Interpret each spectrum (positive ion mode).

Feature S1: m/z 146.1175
86.0970 100 C5H12N+ (C2H4O2 lost)
104.1074 52 C5H14NO+ (C2H2O lost)
128.1071 35 C7H14NO+ (H2O lost)
118.0654 29
100.0479 27
146.1174 19 C7H16NO2+ precursor
87.0810 18 C5H11O+ (C2H5NO lost)
72.0451 13 C3H6NO+ (C4H10O lost)
72.0533 10
128.0419 7
99.0446 7
71.0498 6 C4H7O+ (C3H9NO lost)
82.0374 4
118.9674 4
Assignment: Composition C7H16NO2+; not identified further. Eluted at 6.0 min.

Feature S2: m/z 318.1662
173.1286 100 C8H17N2O2+
141.0660 96 C6H9N2O2+
86.0971 89 C5H12N+
132.1021 71 C6H14NO2+
187.0716 58 C7H11N2O4+
159.0764 47 C6H11N2O3+
201.1238 46 C9H17N2O3+
234.9138 29
72.0815 28 C4H10N+
247.1295 28 C10H19N2O5+ (C3H5NO lost)
216.9038 23
101.0712 22 C4H9N2O+
120.8787 20
166.0865 16 C9H12NO2+
Assignment: Ion C13H24N3O6+, likely [M+H]+ of C13H23N3O6; structure open. Eluted at 6.1 min.

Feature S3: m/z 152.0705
110.0604 100 C6H8NO+ (C2H2O lost)
83.0498 53 C5H7O+ (C3H3NO lost)
82.0657 44 C5H8N+ (C3H2O2 lost)
107.0495 32 C7H7O+ (CH3NO lost)
110.0352 31
128.0456 26
135.0300 20
109.0514 8
92.9045 7
134.0602 6 C8H8NO+ (H2O lost)
116.9723 5
92.9004 5
107.0860 5
134.0464 5
Assignment: Composition C8H10NO2+; not identified further. Eluted at 6.3 min.

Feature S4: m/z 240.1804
195.1228 100 C8H19O5+ (C2H7N lost)
160.0759 62
89.0603 56 C4H9O2+
133.0860 30
222.1492 8
161.0960 8
177.1121 8 C8H17O4+ (C2H9NO lost)
107.0705 7 C4H11O3+
133.1012 5
151.0963 5 C6H15O4+ (C4H11NO lost)
132.0813 4
204.1378 4
240.1828 4 C10H26NO5+ precursor
115.0542 3
Assignment: Ion C10H26NO5+, likely [M+NH4]+ of C10H22O5; structure open. Class: Organooxygen compounds. Eluted at 6.4 min.
Candidates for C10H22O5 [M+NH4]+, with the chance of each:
- 3,6,9,12-Tetraoxatetradecan-1-ol, CCOCCOCCOCCOCCO: 51%
- none of these: 49%

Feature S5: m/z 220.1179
90.0555 100 C3H8NO2+
220.1179 32 C9H18NO5+ precursor
202.1078 28 C9H16NO4+ (H2O lost)
184.0970 22 C9H14NO3+ (2 H2O lost)
124.0758 17 C7H10NO+ (C2H8O4 lost)
116.0345 15 C4H6NO3+ (*C(=O)NCCC(=O)O)
85.0655 9 C5H9O+
142.0859 8 C7H12NO2+ (C2H6O3 lost)
103.0756 7 C5H11O2+ (*C(O)C(C)(C)CO)
98.0241 7 C4H4NO2+
72.0451 7 C3H6NO+
95.0497 5 C6H7O+
174.1123 4 C8H16NO3+ (CH2O2 lost)
86.0969 4 C5H12N+
Assignment: [M+H]+, C9H17NO5, CC(C)(CO)C(O)C(=O)NCCC(=O)O, pantothenic acid [level 2]. Belongs to Organic oxygen compounds / Organooxygen compounds. Eluted at 6.4 min.

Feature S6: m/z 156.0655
86.0606 100 C4H8NO+ (C3H2O2 lost)
128.0707 46 C6H10NO2+ (CO lost)
114.0552 34 C5H8NO2+ (C2H2O lost)
156.0654 17 C7H10NO3+ precursor
72.0452 3
138.0548 3
110.0607 3
Assignment: Composition C7H10NO3+; not identified further. Eluted at 6.4 min.
Candidates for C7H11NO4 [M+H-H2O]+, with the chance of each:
- Oxaceprol, CC(=O)N1CC(O)CC1C(=O)O: 30%
- none of these: 70%

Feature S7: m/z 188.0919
86.0606 100 C4H8NO+
114.0552 98 C5H8NO2+ (C3H6O2 lost)
128.0707 83 C6H10NO2+ (C2H4O2 lost)
156.0656 57 C7H10NO3+ (CH4O lost)
146.0809 36 C6H12NO3+ (C2H2O lost)
188.0914 8 C8H14NO4+ precursor
165.0061 6
138.0555 5 C7H8NO2+ (CH6O2 lost)
84.0454 5 C4H6NO+
155.0225 5
160.0758 5
142.0862 5 C7H12NO2+ (CH2O2 lost)
71.0498 4 C4H7O+
164.9475 4
Assignment: Ion C8H14NO4+, likely [M+H]+ of C8H13NO4; structure open. Eluted at 6.5 min.
Candidates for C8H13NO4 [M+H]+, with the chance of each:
- methyl (2S,4R)-1-acetyl-4-hydroxypyrrolidine-2-carboxylate, COC(=O)C1CC(O)CN1C(C)=O: 9%
- methyl (Z)-2-acetamido-4-methoxybut-2-enoate, COCC=C(NC(C)=O)C(=O)OC: 6%
- none of these: 85%

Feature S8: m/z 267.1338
74.0607 100 C3H8NO+
120.0810 53 C8H10N+
166.0863 51 C9H12NO2+
139.0726 19
267.1369 11 C13H19N2O4+ precursor
221.1284 10 C12H17N2O2+ (CH2O2 lost)
249.1232 6 C13H17N2O3+ (H2O lost)
127.0727 5
219.0991 5
84.0450 4 C4H6NO+
180.0638 3
239.0995 3
Assignment: Formula C13H18N2O4, ion [M+H]+. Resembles H-Thr-Phe-OH (CC(O)C(N)C(=O)NC(Cc1ccccc1)C(=O)O) but not peak for peak; possibly an isomer. Class: Organic acids and derivatives / Carboxylic acids and derivatives. Eluted at 6.5 min.

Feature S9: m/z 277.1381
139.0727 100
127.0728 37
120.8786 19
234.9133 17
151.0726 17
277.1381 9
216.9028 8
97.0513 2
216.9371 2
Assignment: Composition C8H13N12+; not identified further. This ion alone may not settle the call. Eluted at 6.7 min.

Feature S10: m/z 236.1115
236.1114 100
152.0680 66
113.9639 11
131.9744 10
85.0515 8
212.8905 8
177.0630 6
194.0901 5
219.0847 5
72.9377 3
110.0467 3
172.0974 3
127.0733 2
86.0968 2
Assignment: Ion C6H10N11+, likely [M+H]+ of C6H9N11; structure open. Class: Triazines. Eluted at 6.7 min.
Candidates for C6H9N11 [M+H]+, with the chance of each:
- Nc1nc(N)nc(Nc2nc(N)nc(N)n2)n1: 43%
- none of these: 57%

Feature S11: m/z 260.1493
214.1439 100 C11H20NO3+ (CH2O2 lost)
196.1333 22 C11H18NO2+ (CH2O2 + H2O lost)
260.1496 19 C12H22NO5+ precursor
128.0710 13 C6H10NO2+
86.0972 7 C5H12N+
154.1229 5 C9H16NO+
181.9971 5
200.0076 4
140.0703 4 C7H10NO2+
84.0813 4
111.0444 3
242.0007 2
82.0660 2
146.0812 2
Assignment: Ion C12H22NO5+, likely [M+H]+ of C12H21NO5; structure open. Class: Carboxylic acids and derivatives. Eluted at 6.7 min.

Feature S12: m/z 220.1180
90.0555 100 C3H8NO2+
220.1178 34 C9H18NO5+ precursor
202.1074 32 C9H16NO4+ (H2O lost)
184.0969 24 C9H14NO3+ (2 H2O lost)
116.0345 20 C4H6NO3+ (*C(=O)NCCC(=O)O)
124.0759 19 C7H10NO+ (C2H8O4 lost)
85.0654 9 C5H9O+
142.0863 9 C7H12NO2+ (C2H6O3 lost)
103.0758 8 C5H11O2+ (*C(O)C(C)(C)CO)
98.0241 8 C4H4NO2+
72.0451 7 C3H6NO+
95.0496 6 C6H7O+
70.0294 3 C3H4NO+
174.1126 3 C8H16NO3+ (CH2O2 lost)
Assignment: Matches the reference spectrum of pantothenic acid. Formula C9H17NO5, ion [M+H]+, structure CC(C)(CO)C(O)C(=O)NCCC(=O)O. Belongs to Organic oxygen compounds / Organooxygen compounds. Eluted at 6.8 min.

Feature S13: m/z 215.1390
169.1336 100 C9H17N2O+ (CH2O2 lost)
172.9886 59
141.1024 50 C7H13N2O+ (C3H6O2 lost)
86.0970 43 C5H12N+
154.9778 42
197.1286 36 C10H17N2O2+ (H2O lost)
215.1393 31 C10H19N2O3+ precursor
118.8805 26
116.0709 23 C5H10NO2+ (C5H9NO lost)
141.1388 21 C8H17N2+ (C2H2O3 lost)
70.0659 18 C4H8N+
113.0712 8 C5H9N2O+
187.1447 8 C9H19N2O2+ (CO lost)
114.0917 8 C6H12NO+
Assignment: Ion C10H19N2O3+, likely [M+H]+ of C10H18N2O3; structure open. Eluted at 6.8 min.
Candidates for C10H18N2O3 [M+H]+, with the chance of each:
- CC(C)CC1NC(=O)C(C(C)O)NC1=O: 13%
- 3-butan-2-yl-6-(1-hydroxyethyl)piperazine-2,5-dione, CCC(C)C1NC(=O)C(C(C)O)NC1=O (in silico): 7%
- CC(C)CC1NC(C(C)C(=O)O)NC1=O: 3%
- none of these: 77%

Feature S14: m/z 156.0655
86.0607 100 C4H8NO+ (C3H2O2 lost)
128.0708 43 C6H10NO2+ (CO lost)
114.0553 40 C5H8NO2+ (C2H2O lost)
156.0655 22 C7H10NO3+ precursor
110.0718 7
138.0554 5 C7H8NO2+ (H2O lost)
110.0606 4
72.0452 3
Assignment: Composition C7H10NO3+; not identified further. Eluted at 6.8 min.
Candidates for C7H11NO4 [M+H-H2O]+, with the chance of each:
- Oxaceprol, CC(=O)N1CC(O)CC1C(=O)O: 30%
- none of these: 70%

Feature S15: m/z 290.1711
74.0608 100 C3H8NO+
86.0970 71 C5H12N+
159.0765 67 C6H11N2O3+
132.1022 60 C6H14NO2+
131.0817 47 C5H11N2O2+
189.1236 47 C8H17N2O3+
143.1180 42 C7H15N2O+
84.0454 14 C4H6NO+
70.0660 11 C4H8N+
290.1717 9 C12H24N3O5+ precursor
113.0714 7 C5H9N2O+
112.0763 7 C6H10NO+
174.0395 6 C6H8NO5+
115.0509 5 C4H7N2O2+
Assignment: Ion C12H24N3O5+, likely [M+H]+ of C12H23N3O5; structure open. Class: Carboxylic acids and derivatives. Eluted at 6.9 min.
Candidates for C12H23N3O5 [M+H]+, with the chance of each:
- Thr-Gly-Leu, CC(C)CC(NC(=O)CNC(=O)C(N)C(C)O)C(=O)O: 29%
- Thr-Gly-Ile, CCC(C)C(NC(=O)CNC(=O)C(N)C(C)O)C(=O)O: 13%
- none of these: 58%

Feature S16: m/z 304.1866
145.0972 100 C6H13N2O2+
173.0921 64 C7H13N2O3+
74.0607 51 C3H8NO+
86.0970 35 C5H12N+
100.0762 25 C5H10NO+
132.1021 25 C6H14NO2+
101.0716 18 C4H9N2O+
127.0870 10 C6H11N2O+
203.1391 10 C9H19N2O3+
233.1499 9 C10H21N2O4+ (C3H5NO lost)
110.0605 7 C6H8NO+
83.0611 6 C4H7N2+
84.0449 6 C4H6NO+
286.1751 5
Assignment: Ion C13H26N3O5+, likely [M+H]+ of C13H25N3O5; structure open. Class: Polypeptides. Eluted at 6.9 min.
Candidates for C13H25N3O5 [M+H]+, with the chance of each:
- Ala-Thr-Leu, CC(C)CC(NC(=O)C(NC(=O)C(C)N)C(C)O)C(=O)O: 11%
- Thr-Ala-Leu, CC(C)CC(NC(=O)C(C)NC(=O)C(N)C(C)O)C(=O)O: 6%
- Ala-Thr-Ile, CCC(C)C(NC(=O)C(NC(=O)C(C)N)C(C)O)C(=O)O: 4%
- none of these: 79%

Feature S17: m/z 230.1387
81.0705 100 C6H9+
98.0969 62 C6H12N+
115.0393 16 C5H7O3+
116.0710 15 C5H10NO2+
86.0969 14 C5H12N+
114.0665 12
117.0742 11
87.1003 10
79.0549 9 C6H7+
97.0401 9
84.0452 7 C4H6NO+
156.0655 7 C7H10NO3+ (C4H10O lost)
70.0659 7 C4H8N+
72.0450 7 C3H6NO+
Assignment: Composition C11H20NO4+; not identified further. Eluted at 6.9 min.

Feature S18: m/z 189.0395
73.0655 100 C4H9O+
165.0214 38
139.0027 35
89.0239 32 C3H5O3+
111.0084 17 C5H3O3+ (C2H6O3 lost)
71.0135 11 C3H3O2+
157.0131 11 C6H5O5+ (CH4O lost)
129.0184 6 C5H5O4+ (C2H4O2 lost)
105.0704 5
121.0289 4
86.0971 4
171.0925 4
161.0595 4
74.9316 3
Assignment: Composition C7H9O6+; not identified further. Eluted at 7.0 min.

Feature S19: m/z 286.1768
70.0659 100 C4H8N+
127.0868 79 C6H11N2O+
155.0815 42 C7H11N2O2+
229.1544 17 C11H21N2O3+ (C2H3NO lost)
86.0973 11 C5H12N+
83.0500 6 C5H7O+
85.0291 5 C4H5O2+
72.0818 5 C4H10N+
219.0173 4
269.1508 4
128.0709 4
154.0870 3
84.0815 3
99.1318 2
Assignment: Ion C13H24N3O4+, likely [M+H]+ of C13H23N3O4; structure open. Eluted at 7.0 min.
Candidates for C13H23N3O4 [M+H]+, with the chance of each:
- Gly-Pro-Ile, CCC(C)C(NC(=O)C1CCCN1C(=O)CN)C(=O)O: 16%
- Gly-Pro-Leu, CC(C)CC(NC(=O)C1CCCN1C(=O)CN)C(=O)O: 10%
- none of these: 74%

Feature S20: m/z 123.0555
96.0449 100 C5H6NO+ (HCN lost)
123.0555 65 C6H7N2O+ precursor
95.0496 18
81.0705 9
79.0548 8
80.0501 7 C5H6N+ (HNCO lost)
100.0250 7
95.0860 6
78.0344 4
118.0351 3
Assignment: Composition C6H7N2O+; not identified further. Class: Pyridines and derivatives. Eluted at 7.0 min.

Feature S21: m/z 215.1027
127.0868 100 C6H11N2O+ (C3H4O3 lost)
197.0922 74 C9H13N2O3+ (H2O lost)
99.0921 29 C5H11N2+
172.9884 24
154.9780 22
155.0815 20 C7H11N2O2+ (C2H4O2 lost)
116.0709 19 C5H10NO2+ (C4H5NO2 lost)
118.8806 15
85.0403 11 C3H5N2O+
72.0815 11 C4H10N+
70.0658 10 C4H8N+
82.0658 8 C5H8N+
113.0347 7 C4H5N2O2+
169.1337 5
Assignment: Ion C9H15N2O4+, likely [M+H]+ of C9H14N2O4; structure open. Class: Carboxylic acids and derivatives. Eluted at 7.1 min.
Candidates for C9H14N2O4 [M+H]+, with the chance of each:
- Cairomycin A, CC(C)C1NC(=O)C(CC(=O)O)NC1=O: 10%
- none of these: 90%

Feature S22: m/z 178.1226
178.1227 100 C11H16NO+ precursor
119.0494 75 C8H7O+ (C3H9N lost)
91.0547 39 C7H7+ (C4H9NO lost)
118.8807 7
Assignment: Composition C11H16NO+; not identified further. Eluted at 7.2 min.

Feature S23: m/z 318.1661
159.0765 100 C6H11N2O3+
86.0970 94 C5H12N+
132.1022 46 C6H14NO2+
187.0712 44 C7H11N2O4+
141.0658 27 C6H9N2O2+
70.0659 25 C4H8N+
88.0400 22 C3H6NO2+
99.0558 16 C4H7N2O+
84.0812 15 C5H10N+
140.0706 14 C7H10NO2+
81.0705 13 C6H9+
123.1172 12 C9H15+
72.0815 12 C4H10N+
139.0728 12
Assignment: Ion C13H24N3O6+, likely [M+H]+ of C13H23N3O6; structure open. Eluted at 7.3 min.
Candidates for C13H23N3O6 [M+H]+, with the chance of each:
- Glu-Gly-Ile, CCC(C)C(NC(=O)CNC(=O)C(N)CCC(=O)O)C(=O)O: 9%
- Glu-Gly-Leu, CC(C)CC(NC(=O)CNC(=O)C(N)CCC(=O)O)C(=O)O: 4%
- Gly-Glu-Ile, CCC(C)C(NC(=O)C(CCC(=O)O)NC(=O)CN)C(=O)O: 4%
- Gly-Glu-Leu, CC(C)CC(NC(=O)C(CCC(=O)O)NC(=O)CN)C(=O)O: 3%
- none of these: 80%

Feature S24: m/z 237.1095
207.0988 100 C8H11N6O+ (CH2O lost)
237.1092 50 C9H13N6O2+ precursor
179.1039 18 C7H11N6+ (C2H2O2 lost)
190.0723 14 C8H8N5O+ (CH5NO lost)
219.0988 11 C9H11N6O+ (H2O lost)
85.0514 6
123.0555 6 C6H7N2O+
164.0806 6
205.0831 4 C8H9N6O+ (CH4O lost)
86.0969 3
191.1039 3
189.0882 3
179.0684 3
138.0774 3
Assignment: Level 4: C9H12N6O2 | [M+H]+. Eluted at 7.3 min.

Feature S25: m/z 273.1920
273.1939 100 C12H25N4O3+ precursor
114.0666 87 C4H8N3O+
182.1177 60 C10H16NO2+ (C2H9N3O lost)
206.1290 42 C11H16N3O+ (CH9NO2 lost)
111.0808 38 C7H11O+
70.0659 28 C4H8N+
86.0970 23 C5H12N+
93.0705 22 C7H9+
224.1395 19 C11H18N3O2+ (CH7NO lost)
72.0815 12 C4H10N+
84.0814 12 C5H10N+
128.1072 11 C7H14NO+
214.1438 10 C11H20NO3+ (CH5N3 lost)
175.1192 10 C6H15N4O2+ (C6H10O lost)
Assignment: Tentative composition C12H25N4O3+. Eluted at 7.4 min.

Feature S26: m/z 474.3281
86.0970 100 C5H12N+
474.3300 68 C22H44N5O6+ precursor
187.1442 60 C9H19N2O2+
70.0659 48 C4H8N+
72.0815 45 C4H10N+
215.1391 37 C10H19N2O3+
129.1024 31 C6H13N2O+
84.0814 30 C5H10N+
147.1127 26 C6H15N2O2+
130.0865 21 C6H12NO2+
260.1970 19 C12H26N3O3+
101.0715 14 C4H9N2O+
74.0608 11 C3H8NO+
143.1181 9 C7H15N2O+
Assignment: Ion C22H44N5O6+, likely [M+H]+ of C22H43N5O6; structure open. Class: Polypeptides. Eluted at 7.4 min.

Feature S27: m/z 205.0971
146.0600 100 C9H8NO+ (C2H5NO lost)
188.0706 95 C11H10NO2+ (NH3 lost)
118.0653 27 C8H8N+ (C3H5NO2 lost)
144.0808 19 C10H10N+ (CH3NO2 lost)
159.0917 10 C10H11N2+ (CH2O2 lost)
132.0809 8 C9H10N+ (C2H3NO2 lost)
170.0600 7 C11H8NO+ (H2O + NH3 lost)
143.0730 4
142.0651 3 C10H8N+ (CH5NO2 lost)
130.0652 2 C9H8N+ (C2H5NO2 lost)
Assignment: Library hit: Tryptophan; C11H12N2O2; [M+H]+; NC(Cc1c[nH]c2ccccc12)C(=O)O. The spectrum does not separate it from O=C(O)CNCc1c[nH]c2ccccc12. (Indoles and derivatives). Eluted at 7.6 min.

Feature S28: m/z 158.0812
112.0760 100 C6H10NO+ (CH2O2 lost)
158.0813 100 C7H12NO3+ precursor
84.0450 47 C4H6NO+ (C3H6O2 lost)
130.0863 6 C6H12NO2+ (CO lost)
98.0605 6 C5H8NO+ (C2H4O2 lost)
130.0653 5
130.0501 4
Assignment: Composition C7H12NO3+; not identified further. Class: Carboxylic acids and derivatives. Eluted at 7.8 min.
Candidates, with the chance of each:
- 2-(ethylamino)pentanedioic acid, CCNC(CCC(=O)O)C(=O)O as [M+H-H2O]+: 10%
- 1-ethyl-5-oxopyrrolidine-2-carboxylic acid, CCN1C(=O)CCC1C(=O)O as [M+H]+: 6%
- none of these: 84%

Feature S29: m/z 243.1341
130.0864 100 C6H12NO2+
86.0970 45 C5H12N+
70.0658 33 C4H8N+
84.0814 10 C5H10N+
220.0491 8
102.0918 7 C5H12NO+
123.1170 7 C9H15+
84.0450 5 C4H6NO+
81.0705 5 C6H9+
202.0386 5
202.1070 4
197.1285 3
120.0578 3
Assignment: Composition C11H19N2O4+; not identified further. Class: Carboxylic acids and derivatives. Eluted at 7.8 min.

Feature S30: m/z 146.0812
100.0762 100 C5H10NO+ (CH2O2 lost)
72.0815 85 C4H10N+ (C2H2O3 lost)
118.0654 23
86.0970 15
100.0480 5
91.0548 2
Assignment: Ion C6H12NO3+, likely [M+H]+ of C6H11NO3; structure open. Class: Carboxylic acids and derivatives. Eluted at 7.8 min.

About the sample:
Listed for the study as a whole: Fungi, Bacteria, Eukaryota
Study design: Ocean sediments from the Arctic and the Gulf of Maine were profiled by untargeted metabolomics. The runs are single environmental samples with no treatment groups.
Preparation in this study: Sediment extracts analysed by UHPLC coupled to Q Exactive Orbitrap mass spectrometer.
Material: ocean sediment
Method: UHPLC Q Exactive Orbitrap
Dataset: Ocean Sediments
MassIVE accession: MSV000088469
